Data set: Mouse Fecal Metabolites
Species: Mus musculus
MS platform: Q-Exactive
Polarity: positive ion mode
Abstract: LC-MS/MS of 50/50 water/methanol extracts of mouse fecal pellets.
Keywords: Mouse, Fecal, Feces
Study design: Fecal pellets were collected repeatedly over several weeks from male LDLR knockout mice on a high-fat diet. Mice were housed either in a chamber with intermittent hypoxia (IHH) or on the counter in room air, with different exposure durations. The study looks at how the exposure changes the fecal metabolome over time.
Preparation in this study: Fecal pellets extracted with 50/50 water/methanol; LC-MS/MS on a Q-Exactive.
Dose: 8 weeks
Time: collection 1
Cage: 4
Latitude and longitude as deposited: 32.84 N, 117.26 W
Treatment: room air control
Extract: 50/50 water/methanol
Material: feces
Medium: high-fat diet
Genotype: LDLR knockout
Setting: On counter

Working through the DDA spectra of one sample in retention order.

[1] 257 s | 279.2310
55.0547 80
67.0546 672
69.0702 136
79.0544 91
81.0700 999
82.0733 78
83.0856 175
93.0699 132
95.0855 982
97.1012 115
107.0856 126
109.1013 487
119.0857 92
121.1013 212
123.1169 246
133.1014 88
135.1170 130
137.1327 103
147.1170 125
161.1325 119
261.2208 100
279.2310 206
Composition C18H31O2+; not identified further. Class: Fatty Acyls.
Annotated peaks: 279.2310 C18H31O2+ precursor; 261.2208 C18H29O+ loss of H2O; 161.1325 C12H17+; 147.1170 C11H15+; 137.1327 C10H17+; 135.1170 C10H15+; 133.1014 C10H13+; 123.1169 C9H15+; 119.0857 C9H11+; 109.1013 C8H13+; 107.0856 C8H11+; 97.1012 C7H13+; 95.0855 C7H11+; 93.0699 C7H9+; 83.0856 C6H11+; 81.0700 C6H9+; 79.0544 C6H7+; 69.0702 C5H9+; 67.0546 C5H7+; 55.0547 C4H7+

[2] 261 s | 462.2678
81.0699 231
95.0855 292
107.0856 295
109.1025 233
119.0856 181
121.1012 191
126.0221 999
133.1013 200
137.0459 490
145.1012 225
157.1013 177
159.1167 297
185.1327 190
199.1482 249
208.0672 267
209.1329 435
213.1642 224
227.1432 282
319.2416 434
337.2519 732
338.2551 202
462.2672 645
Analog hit: (((7a,12b)-7,12-dihydroxy-24-oxocholan-24-yl)amino)ethanesulfonic acid | CC(CCC(=O)NCCS(=O)(=O)O)C1CCC2C3C(O)CC4CCCCC4(C)C3CC(O)C12C | [M+H-2H2O]+ | delta -2.0157 | -H2. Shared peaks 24, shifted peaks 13. Ion formula C26H40NO4S+. Treat the relationship as a lead only.
Annotated peaks: 462.2672 C26H40NO4S+ precursor; 337.2519 C24H33O+; 319.2416 C24H31+; 227.1432 C16H19O+; 213.1642 C16H21+; 209.1329 C16H17+; 199.1482 C15H19+; 185.1327 C14H17+; 159.1167 C12H15+; 157.1013 C12H13+; 145.1012 C11H13+; 133.1013 C10H13+; 126.0221 C2H8NO3S+; 119.0856 C9H11+; 109.1025 C8H13+; 107.0856 C8H11+; 95.0855 C7H11+; 81.0699 C6H9+

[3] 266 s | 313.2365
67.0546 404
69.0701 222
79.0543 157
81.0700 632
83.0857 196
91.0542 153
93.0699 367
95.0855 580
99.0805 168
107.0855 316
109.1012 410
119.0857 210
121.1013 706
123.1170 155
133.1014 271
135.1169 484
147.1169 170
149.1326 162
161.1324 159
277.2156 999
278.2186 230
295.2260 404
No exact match. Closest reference: FA 18:2;O3 ([M+H-H2O]+ 311.2217), shifted by +2.0157 (+H2). (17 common, 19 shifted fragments) That gives C18H33O4+. Suggests two more hydrogens (a reduced form). The scaffold is a hypothesis.
Annotated peaks: 295.2260 C18H31O3+ loss of H2O; 277.2156 C18H29O2+ loss of 2 H2O; 161.1324 C12H17+; 149.1326 C11H17+; 147.1169 C11H15+; 135.1169 C10H15+; 133.1014 C10H13+; 123.1170 C9H15+; 119.0857 C9H11+; 109.1012 C8H13+; 107.0855 C8H11+; 99.0805 C6H11O+; 95.0855 C7H11+; 93.0699 C7H9+; 91.0542 C7H7+; 83.0857 C6H11+; 81.0700 C6H9+; 79.0543 C6H7+; 69.0701 C5H9+; 67.0546 C5H7+

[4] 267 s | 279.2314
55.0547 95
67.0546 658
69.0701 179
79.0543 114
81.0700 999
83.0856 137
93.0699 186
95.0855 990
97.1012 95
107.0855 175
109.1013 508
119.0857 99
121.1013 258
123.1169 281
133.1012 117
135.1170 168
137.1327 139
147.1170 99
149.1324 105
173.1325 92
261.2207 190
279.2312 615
Composition C18H31O2+; not identified further. Class: Fatty Acyls.
Annotated peaks: 279.2312 C18H31O2+ precursor; 261.2207 C18H29O+ loss of H2O; 149.1324 C11H17+; 147.1170 C11H15+; 137.1327 C10H17+; 135.1170 C10H15+; 133.1012 C10H13+; 123.1169 C9H15+; 119.0857 C9H11+; 109.1013 C8H13+; 107.0855 C8H11+; 97.1012 C7H13+; 95.0855 C7H11+; 93.0699 C7H9+; 83.0856 C6H11+; 81.0700 C6H9+; 79.0543 C6H7+; 69.0701 C5H9+; 67.0546 C5H7+; 55.0547 C4H7+

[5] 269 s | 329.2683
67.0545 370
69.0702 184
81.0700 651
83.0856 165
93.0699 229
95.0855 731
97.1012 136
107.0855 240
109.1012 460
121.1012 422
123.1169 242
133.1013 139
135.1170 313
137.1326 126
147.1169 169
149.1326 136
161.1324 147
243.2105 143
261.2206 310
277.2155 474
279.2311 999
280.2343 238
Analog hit: 8-hydroxy-8-(3-octyloxiran-2-yl)octanoic acid | CCCCCCCCC1OC1C(O)CCCCCCC(=O)O | [M+H]+ | delta +14.0157 | +CH2. 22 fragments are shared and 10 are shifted. Ion C19H37O4+, neutral C19H36O4. The scaffold is a hypothesis.
Annotated peaks: 279.2311 C18H31O2+ loss of CH6O2; 261.2206 C18H29O+ loss of CH8O3; 243.2105 C18H27+ loss of CH10O4; 161.1324 C12H17+; 149.1326 C11H17+; 147.1169 C11H15+; 137.1326 C10H17+; 135.1170 C10H15+; 133.1013 C10H13+; 123.1169 C9H15+; 109.1012 C8H13+; 107.0855 C8H11+; 97.1012 C7H13+; 95.0855 C7H11+; 93.0699 C7H9+; 83.0856 C6H11+; 81.0700 C6H9+

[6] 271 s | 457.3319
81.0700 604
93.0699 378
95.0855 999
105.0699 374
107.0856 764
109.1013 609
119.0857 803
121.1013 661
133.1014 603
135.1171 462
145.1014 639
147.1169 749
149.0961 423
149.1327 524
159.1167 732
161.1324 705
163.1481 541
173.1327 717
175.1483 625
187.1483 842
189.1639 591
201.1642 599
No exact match. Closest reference: Asiatic Acid, CC1CCC2(C(=O)O)CCC3(C)C(=CCC4C5(C)CC(O)C(O)C(C)(CO)C5CCC43C)C2C1C ([M+H-H2O]+ 471.3469), shifted by -14.0157 (-CH2). 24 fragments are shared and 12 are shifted. That gives C29H45O4+. The formula is firmer than the structure.
Annotated peaks: 201.1642 C15H21+; 189.1639 C14H21+; 187.1483 C14H19+; 175.1483 C13H19+; 173.1327 C13H17+; 163.1481 C12H19+; 161.1324 C12H17+; 159.1167 C12H15+; 149.1327 C11H17+; 147.1169 C11H15+; 145.1014 C11H13+; 135.1171 C10H15+; 133.1014 C10H13+; 119.0857 C9H11+; 109.1013 C8H13+; 107.0856 C8H11+; 105.0699 C8H9+; 95.0855 C7H11+; 93.0699 C7H9+; 81.0700 C6H9+

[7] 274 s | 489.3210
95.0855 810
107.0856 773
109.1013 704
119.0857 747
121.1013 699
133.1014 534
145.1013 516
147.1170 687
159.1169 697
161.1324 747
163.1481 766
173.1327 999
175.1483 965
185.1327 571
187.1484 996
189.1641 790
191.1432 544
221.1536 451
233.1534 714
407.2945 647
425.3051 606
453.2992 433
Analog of ilexgeninA (CC1CCC2(C(=O)O)CCC3(C)C(=CCC4C5(C)CCC(O)C(C)(C(=O)O)C5CCC43C)C2C1(C)O); mass difference -14.0157, -CH2. 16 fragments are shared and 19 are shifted. Formula C29H44O6, [M+H]+. Treat the relationship as a lead only.
Annotated peaks: 453.2992 C29H41O4+ loss of 2 H2O; 425.3051 C28H41O3+ loss of CH2O2 + H2O; 407.2945 C28H39O2+ loss of CH6O4; 233.1534 C15H21O2+; 221.1536 C14H21O2+; 189.1641 C14H21+; 187.1484 C14H19+; 185.1327 C14H17+; 175.1483 C13H19+; 173.1327 C13H17+; 163.1481 C12H19+; 161.1324 C12H17+; 159.1169 C12H15+; 147.1170 C11H15+; 145.1013 C11H13+; 133.1014 C10H13+; 119.0857 C9H11+; 109.1013 C8H13+; 107.0856 C8H11+; 95.0855 C7H11+

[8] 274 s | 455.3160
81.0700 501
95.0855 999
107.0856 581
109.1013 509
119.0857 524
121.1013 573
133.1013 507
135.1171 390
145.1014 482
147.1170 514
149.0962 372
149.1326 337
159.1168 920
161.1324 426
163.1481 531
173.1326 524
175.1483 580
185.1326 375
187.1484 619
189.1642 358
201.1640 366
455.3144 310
Level 3: related to the [M+H-H2O]+ ion of Asiatic Acid, CC1CCC2(C(=O)O)CCC3(C)C(=CCC4C5(C)CC(O)C(O)C(C)(CO)C5CCC43C)C2C1C, with -CH4 (-16.0313 Da). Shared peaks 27, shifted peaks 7. Ion formula C29H43O4+. Treat the relationship as a lead only.
Annotated peaks: 455.3144 C29H43O4+ precursor; 201.1640 C15H21+; 189.1642 C14H21+; 187.1484 C14H19+; 185.1326 C14H17+; 175.1483 C13H19+; 173.1326 C13H17+; 163.1481 C12H19+; 161.1324 C12H17+; 159.1168 C12H15+; 149.1326 C11H17+; 147.1170 C11H15+; 145.1014 C11H13+; 135.1171 C10H15+; 133.1013 C10H13+; 119.0857 C9H11+; 109.1013 C8H13+; 107.0856 C8H11+; 95.0855 C7H11+; 81.0700 C6H9+

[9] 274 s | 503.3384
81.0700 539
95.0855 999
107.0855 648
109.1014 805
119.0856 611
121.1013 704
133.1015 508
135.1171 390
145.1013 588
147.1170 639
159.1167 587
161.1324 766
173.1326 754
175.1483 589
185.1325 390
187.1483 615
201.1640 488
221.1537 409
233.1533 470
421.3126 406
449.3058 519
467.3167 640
Formula C30H46O6, ion [M+H]+. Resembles ilexgeninA (CC1CCC2(C(=O)O)CCC3(C)C(=CCC4C5(C)CCC(O)C(C)(C(=O)O)C5CCC43C)C2C1(C)O) but not peak for peak; possibly an isomer. Compound class: Lipids and lipid-like molecules / Prenol lipids.
Annotated peaks: 467.3167 C30H43O4+ loss of 2 H2O; 421.3126 C29H41O2+ loss of CH6O4; 221.1537 C14H21O2+; 201.1640 C15H21+; 187.1483 C14H19+; 185.1325 C14H17+; 175.1483 C13H19+; 173.1326 C13H17+; 161.1324 C12H17+; 159.1167 C12H15+; 147.1170 C11H15+; 145.1013 C11H13+; 135.1171 C10H15+; 133.1015 C10H13+; 119.0856 C9H11+; 109.1014 C8H13+; 107.0855 C8H11+; 95.0855 C7H11+; 81.0700 C6H9+

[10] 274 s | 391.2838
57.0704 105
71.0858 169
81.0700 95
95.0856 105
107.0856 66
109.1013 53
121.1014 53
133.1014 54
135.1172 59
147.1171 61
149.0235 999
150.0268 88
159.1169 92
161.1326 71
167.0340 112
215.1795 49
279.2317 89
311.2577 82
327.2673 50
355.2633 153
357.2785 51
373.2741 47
Composition C24H39O4+; not identified further.
Annotated peaks: 373.2741 C24H37O3+ loss of H2O; 355.2633 C24H35O2+ loss of 2 H2O; 327.2673 C23H35O+ loss of CH2O2 + H2O; 311.2577 C19H35O3+ loss of C5H4O; 279.2317 C18H31O2+; 215.1795 C16H23+; 167.0340 C8H7O4+; 161.1326 C12H17+; 159.1169 C12H15+; 149.0235 C8H5O3+; 147.1171 C11H15+; 135.1172 C10H15+; 133.1014 C10H13+; 109.1013 C8H13+; 107.0856 C8H11+; 95.0856 C7H11+; 81.0700 C6H9+; 71.0858 C5H11+; 57.0704 C4H9+

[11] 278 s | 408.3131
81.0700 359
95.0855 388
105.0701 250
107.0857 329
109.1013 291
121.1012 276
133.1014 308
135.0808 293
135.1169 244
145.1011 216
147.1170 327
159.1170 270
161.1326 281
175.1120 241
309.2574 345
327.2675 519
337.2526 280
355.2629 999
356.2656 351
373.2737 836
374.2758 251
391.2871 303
Composition C24H42NO4+; not identified further. Class: Steroids and steroid derivatives.
Annotated peaks: 391.2871 C24H39O4+ loss of NH3; 373.2737 C24H37O3+ loss of H2O + NH3; 355.2629 C24H35O2+ loss of 2 H2O + NH3; 337.2526 C24H33O+ loss of H9NO3; 327.2675 C23H35O+ loss of CH7NO3; 309.2574 C23H33+ loss of CH9NO4; 175.1120 C12H15O+; 161.1326 C12H17+; 159.1170 C12H15+; 147.1170 C11H15+; 145.1011 C11H13+; 135.1169 C10H15+; 135.0808 C9H11O+; 133.1014 C10H13+; 109.1013 C8H13+; 107.0857 C8H11+; 105.0701 C8H9+; 95.0855 C7H11+; 81.0700 C6H9+

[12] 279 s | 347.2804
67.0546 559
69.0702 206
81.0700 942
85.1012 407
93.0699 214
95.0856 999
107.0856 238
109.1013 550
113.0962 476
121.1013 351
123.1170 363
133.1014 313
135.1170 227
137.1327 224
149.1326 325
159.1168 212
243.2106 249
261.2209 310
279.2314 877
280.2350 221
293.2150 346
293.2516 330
Likely formula C19H38O5 ([M+H]+, ion C19H39O5+). Class: Fatty Acyls.
Structure candidates for C19H38O5 [M+H]+, most likely first: methyl (9S,12S,13S)-9,12,13-trihydroxyoctadecanoate, CCCCCC(O)C(O)CCC(O)CCCCCCCC(=O)OC, p=0.30; methyl 9,10,13-trihydroxyoctadecanoate, CCCCCC(O)CCC(O)C(O)CCCCCCCC(=O)OC, p=0.05; methyl 9,10,12-trihydroxyoctadecanoate, CCCCCCC(O)CC(O)C(O)CCCCCCCC(=O)OC, p=0.03; CCCCCC(O)C(O)CC(O)CCCCCCCCC(=O)OC (in silico), p=0.03; none of these, p=0.59
Annotated peaks: 279.2314 C18H31O2+ loss of CH8O3; 261.2209 C18H29O+ loss of CH10O4; 243.2106 C18H27+; 159.1168 C12H15+; 149.1326 C11H17+; 137.1327 C10H17+; 135.1170 C10H15+; 133.1014 C10H13+; 123.1170 C9H15+; 113.0962 C7H13O+; 109.1013 C8H13+; 107.0856 C8H11+; 95.0856 C7H11+; 93.0699 C7H9+; 85.1012 C6H13+; 81.0700 C6H9+; 69.0702 C5H9+; 67.0546 C5H7+

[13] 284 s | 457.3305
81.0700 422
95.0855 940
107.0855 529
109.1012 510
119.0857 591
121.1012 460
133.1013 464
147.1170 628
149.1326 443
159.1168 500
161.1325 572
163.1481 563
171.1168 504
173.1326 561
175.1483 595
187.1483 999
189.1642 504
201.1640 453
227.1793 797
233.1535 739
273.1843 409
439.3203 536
Level 3: related to the [M+H]+ ion of Platanic acid, CC(=O)C1CCC2(C(=O)O)CCC3(C)C(CCC4C5(C)CCC(O)C(C)(C)C5CCC43C)C12, with -H2 (-2.0157 Da). (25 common, 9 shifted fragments) Ion C29H45O4+, neutral C29H44O4. The link is tentative.
Annotated peaks: 439.3203 C29H43O3+ loss of H2O; 233.1535 C15H21O2+; 201.1640 C15H21+; 189.1642 C14H21+; 187.1483 C14H19+; 175.1483 C13H19+; 173.1326 C13H17+; 171.1168 C13H15+; 163.1481 C12H19+; 161.1325 C12H17+; 159.1168 C12H15+; 149.1326 C11H17+; 147.1170 C11H15+; 133.1013 C10H13+; 119.0857 C9H11+; 109.1012 C8H13+; 107.0855 C8H11+; 95.0855 C7H11+; 81.0700 C6H9+

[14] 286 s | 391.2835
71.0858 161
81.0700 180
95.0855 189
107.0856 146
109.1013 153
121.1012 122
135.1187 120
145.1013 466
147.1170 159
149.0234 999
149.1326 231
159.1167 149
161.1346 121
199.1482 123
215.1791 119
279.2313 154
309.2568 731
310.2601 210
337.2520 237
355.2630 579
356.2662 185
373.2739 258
Composition C24H39O4+; not identified further. Class: Steroids and steroid derivatives.
Annotated peaks: 373.2739 C24H37O3+ loss of H2O; 355.2630 C24H35O2+ loss of 2 H2O; 337.2520 C24H33O+ loss of 3 H2O; 309.2568 C23H33+ loss of CH6O4; 279.2313 C18H31O2+; 215.1791 C16H23+; 199.1482 C15H19+; 159.1167 C12H15+; 149.1326 C11H17+; 149.0234 C8H5O3+; 147.1170 C11H15+; 145.1013 C11H13+; 109.1013 C8H13+; 107.0856 C8H11+; 95.0855 C7H11+; 81.0700 C6H9+; 71.0858 C5H11+

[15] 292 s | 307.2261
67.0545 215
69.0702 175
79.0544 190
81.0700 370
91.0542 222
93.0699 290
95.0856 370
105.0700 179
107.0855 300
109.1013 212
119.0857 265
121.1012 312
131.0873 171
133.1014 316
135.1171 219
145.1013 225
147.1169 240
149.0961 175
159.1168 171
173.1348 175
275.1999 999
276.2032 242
Composition C19H31O3+; not identified further.
Annotated peaks: 275.1999 C18H27O2+ loss of CH4O; 159.1168 C12H15+; 149.0961 C10H13O+; 147.1169 C11H15+; 145.1013 C11H13+; 135.1171 C10H15+; 133.1014 C10H13+; 119.0857 C9H11+; 109.1013 C8H13+; 107.0855 C8H11+; 105.0700 C8H9+; 95.0856 C7H11+; 93.0699 C7H9+; 91.0542 C7H7+; 81.0700 C6H9+; 79.0544 C6H7+; 69.0702 C5H9+; 67.0545 C5H7+

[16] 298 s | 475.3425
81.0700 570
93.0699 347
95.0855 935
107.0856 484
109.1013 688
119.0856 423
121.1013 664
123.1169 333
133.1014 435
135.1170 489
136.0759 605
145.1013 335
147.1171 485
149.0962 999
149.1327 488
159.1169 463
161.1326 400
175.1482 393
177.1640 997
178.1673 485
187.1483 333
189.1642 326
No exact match. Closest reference: a known compound, CC(C(O)C=CC(C)(C)O)C1CCC2(C)C3C(=O)C=C4C(CCC(O)C4(C)C)C3(C)CCC12C ([M+H]+ 473.3625), shifted by +1.9793 (+O -CH2). (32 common, 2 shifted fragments) Ion C29H47O5+, neutral C29H46O5. The formula is firmer than the structure.
Annotated peaks: 189.1642 C14H21+; 187.1483 C14H19+; 175.1482 C13H19+; 161.1326 C12H17+; 159.1169 C12H15+; 149.1327 C11H17+; 149.0962 C10H13O+; 147.1171 C11H15+; 145.1013 C11H13+; 135.1170 C10H15+; 133.1014 C10H13+; 123.1169 C9H15+; 119.0856 C9H11+; 109.1013 C8H13+; 107.0856 C8H11+; 95.0855 C7H11+; 93.0699 C7H9+; 81.0700 C6H9+

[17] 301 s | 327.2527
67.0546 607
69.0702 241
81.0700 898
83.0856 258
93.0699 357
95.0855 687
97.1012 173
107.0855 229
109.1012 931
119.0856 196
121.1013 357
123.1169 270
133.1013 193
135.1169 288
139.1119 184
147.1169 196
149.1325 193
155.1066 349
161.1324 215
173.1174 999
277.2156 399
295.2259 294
Likely formula C19H34O4 ([M+H]+, ion C19H35O4+). Class: Fatty Acyls.
Annotated peaks: 295.2259 C18H31O3+ loss of CH4O; 277.2156 C18H29O2+ loss of CH6O2; 173.1174 C9H17O3+; 161.1324 C12H17+; 155.1066 C9H15O2+; 149.1325 C11H17+; 147.1169 C11H15+; 139.1119 C9H15O+; 135.1169 C10H15+; 133.1013 C10H13+; 123.1169 C9H15+; 119.0856 C9H11+; 109.1012 C8H13+; 107.0855 C8H11+; 97.1012 C7H13+; 95.0855 C7H11+; 93.0699 C7H9+; 83.0856 C6H11+; 81.0700 C6H9+; 69.0702 C5H9+; 67.0546 C5H7+

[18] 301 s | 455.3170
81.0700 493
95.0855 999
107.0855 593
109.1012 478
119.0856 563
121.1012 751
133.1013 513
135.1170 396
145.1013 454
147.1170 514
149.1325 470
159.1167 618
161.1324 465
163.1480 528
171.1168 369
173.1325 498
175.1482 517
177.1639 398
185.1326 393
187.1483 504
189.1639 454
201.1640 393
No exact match. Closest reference: terpestacin, CC1=CCC2(C)C(=O)C(O)=C(C(C)CO)C2CC=C(C)C(O)CCC(C)=CCC1 ([M+H-H2O]+ 385.2737), shifted by +70.0419 (+C4H6O). (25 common, 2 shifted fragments) That gives C29H43O4+. The formula is firmer than the structure.
Annotated peaks: 201.1640 C15H21+; 189.1639 C14H21+; 187.1483 C14H19+; 185.1326 C14H17+; 173.1325 C13H17+; 163.1480 C12H19+; 161.1324 C12H17+; 159.1167 C12H15+; 149.1325 C11H17+; 147.1170 C11H15+; 145.1013 C11H13+; 135.1170 C10H15+; 133.1013 C10H13+; 119.0856 C9H11+; 109.1012 C8H13+; 107.0855 C8H11+; 95.0855 C7H11+; 81.0700 C6H9+

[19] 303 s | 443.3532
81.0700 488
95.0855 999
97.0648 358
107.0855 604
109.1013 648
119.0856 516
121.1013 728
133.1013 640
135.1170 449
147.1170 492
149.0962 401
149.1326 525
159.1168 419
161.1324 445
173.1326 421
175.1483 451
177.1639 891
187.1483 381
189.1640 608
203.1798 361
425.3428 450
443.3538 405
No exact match. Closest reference: Soyaspongenol C, CC1(C)C=CC2(C)CCC3(C)C(=CCC4C5(C)CCC(O)C(C)(CO)C5CCC43C)C2C1 ([M+H]+ 441.3727), shifted by +1.9793 (+O -CH2). (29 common, 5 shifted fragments) So [M+H]+ of C29H46O3. The link is tentative.
Annotated peaks: 443.3538 C29H47O3+ precursor; 425.3428 C29H45O2+ loss of H2O; 203.1798 C15H23+; 189.1640 C14H21+; 187.1483 C14H19+; 177.1639 C13H21+; 175.1483 C13H19+; 173.1326 C13H17+; 161.1324 C12H17+; 159.1168 C12H15+; 149.1326 C11H17+; 149.0962 C10H13O+; 147.1170 C11H15+; 135.1170 C10H15+; 133.1013 C10H13+; 119.0856 C9H11+; 109.1013 C8H13+; 107.0855 C8H11+; 97.0648 C6H9O+; 95.0855 C7H11+; 81.0700 C6H9+

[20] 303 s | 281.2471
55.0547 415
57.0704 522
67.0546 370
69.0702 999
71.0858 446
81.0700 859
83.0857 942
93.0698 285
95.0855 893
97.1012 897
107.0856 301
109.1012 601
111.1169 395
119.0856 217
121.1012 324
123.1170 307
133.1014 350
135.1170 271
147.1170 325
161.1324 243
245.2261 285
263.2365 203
Composition C18H33O2+; not identified further. Class: Fatty Acyls.
Annotated peaks: 263.2365 C18H31O+ loss of H2O; 245.2261 C18H29+ loss of 2 H2O; 147.1170 C11H15+; 135.1170 C10H15+; 133.1014 C10H13+; 123.1170 C9H15+; 119.0856 C9H11+; 111.1169 C8H15+; 109.1012 C8H13+; 107.0856 C8H11+; 97.1012 C7H13+; 95.0855 C7H11+; 93.0698 C7H9+; 83.0857 C6H11+; 81.0700 C6H9+; 71.0858 C5H11+; 69.0702 C5H9+; 67.0546 C5H7+; 57.0704 C4H9+; 55.0547 C4H7+

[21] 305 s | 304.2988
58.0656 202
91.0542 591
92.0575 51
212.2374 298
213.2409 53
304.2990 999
Benzododecinium, CCCCCCCCCCCC[N+](C)(C)Cc1ccccc1 or a close isomer (C21H38N, [M]+). Class: Benzene and substituted derivatives.
Structure candidates for C21H38N [M]+, most likely first: Benzododecinium, CCCCCCCCCCCC[N+](C)(C)Cc1ccccc1, p=0.96; none of these, p=0.04
Annotated peaks: 304.2990 C21H38N+ precursor; 212.2374 C14H30N+ loss of C7H8; 91.0542 C7H7+; 58.0656 C3H8N+

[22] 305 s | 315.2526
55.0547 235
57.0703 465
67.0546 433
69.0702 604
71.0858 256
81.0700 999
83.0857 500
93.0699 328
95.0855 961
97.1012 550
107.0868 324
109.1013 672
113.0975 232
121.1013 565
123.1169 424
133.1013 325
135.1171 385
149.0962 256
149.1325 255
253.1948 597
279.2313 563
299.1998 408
Likely formula C18H34O4 ([M+H]+, ion C18H35O4+). Class: Fatty Acyls.
Annotated peaks: 279.2313 C18H31O2+ loss of 2 H2O; 149.1325 C11H17+; 149.0962 C10H13O+; 135.1171 C10H15+; 133.1013 C10H13+; 123.1169 C9H15+; 113.0975 C7H13O+; 109.1013 C8H13+; 107.0868 C8H11+; 97.1012 C7H13+; 95.0855 C7H11+; 93.0699 C7H9+; 83.0857 C6H11+; 81.0700 C6H9+; 71.0858 C5H11+; 69.0702 C5H9+; 67.0546 C5H7+; 57.0703 C4H9+; 55.0547 C4H7+

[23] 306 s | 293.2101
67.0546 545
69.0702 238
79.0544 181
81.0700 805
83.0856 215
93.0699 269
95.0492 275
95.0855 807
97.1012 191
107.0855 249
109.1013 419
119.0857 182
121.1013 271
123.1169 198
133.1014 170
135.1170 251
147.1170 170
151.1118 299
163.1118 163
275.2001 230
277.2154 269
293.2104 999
Composition C18H29O3+; not identified further. Class: Fatty Acyls.
Annotated peaks: 293.2104 C18H29O3+ precursor; 275.2001 C18H27O2+ loss of H2O; 163.1118 C11H15O+; 151.1118 C10H15O+; 147.1170 C11H15+; 135.1170 C10H15+; 133.1014 C10H13+; 123.1169 C9H15+; 119.0857 C9H11+; 109.1013 C8H13+; 107.0855 C8H11+; 97.1012 C7H13+; 95.0855 C7H11+; 95.0492 C6H7O+; 93.0699 C7H9+; 83.0856 C6H11+; 81.0700 C6H9+; 79.0544 C6H7+; 69.0702 C5H9+; 67.0546 C5H7+

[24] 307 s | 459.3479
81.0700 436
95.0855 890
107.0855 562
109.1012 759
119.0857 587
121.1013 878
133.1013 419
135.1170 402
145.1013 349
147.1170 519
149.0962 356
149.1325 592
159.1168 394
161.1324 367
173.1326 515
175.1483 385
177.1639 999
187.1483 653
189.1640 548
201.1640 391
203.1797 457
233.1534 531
Likely formula C29H46O4 ([M+H]+, ion C29H47O4+). Class: Prenol lipids.
Annotated peaks: 233.1534 C15H21O2+; 203.1797 C15H23+; 201.1640 C15H21+; 189.1640 C14H21+; 187.1483 C14H19+; 177.1639 C13H21+; 175.1483 C13H19+; 173.1326 C13H17+; 161.1324 C12H17+; 159.1168 C12H15+; 149.1325 C11H17+; 149.0962 C10H13O+; 147.1170 C11H15+; 145.1013 C11H13+; 135.1170 C10H15+; 133.1013 C10H13+; 119.0857 C9H11+; 109.1012 C8H13+; 107.0855 C8H11+; 95.0855 C7H11+; 81.0700 C6H9+

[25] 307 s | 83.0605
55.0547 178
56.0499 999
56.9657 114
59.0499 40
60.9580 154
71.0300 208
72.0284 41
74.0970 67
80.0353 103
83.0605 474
Likely formula C4H6N2 ([M+H]+, ion C4H7N2+).
Structure candidates for C4H6N2 [M+H]+, most likely first: Fomepizole, Cc1cn[nH]c1, p=0.48; 4-methylimidazole, Cc1cnc[nH]1, p=0.06; none of these, p=0.46
Annotated peaks: 83.0605 C4H7N2+ precursor; 56.0499 C3H6N+ loss of HCN
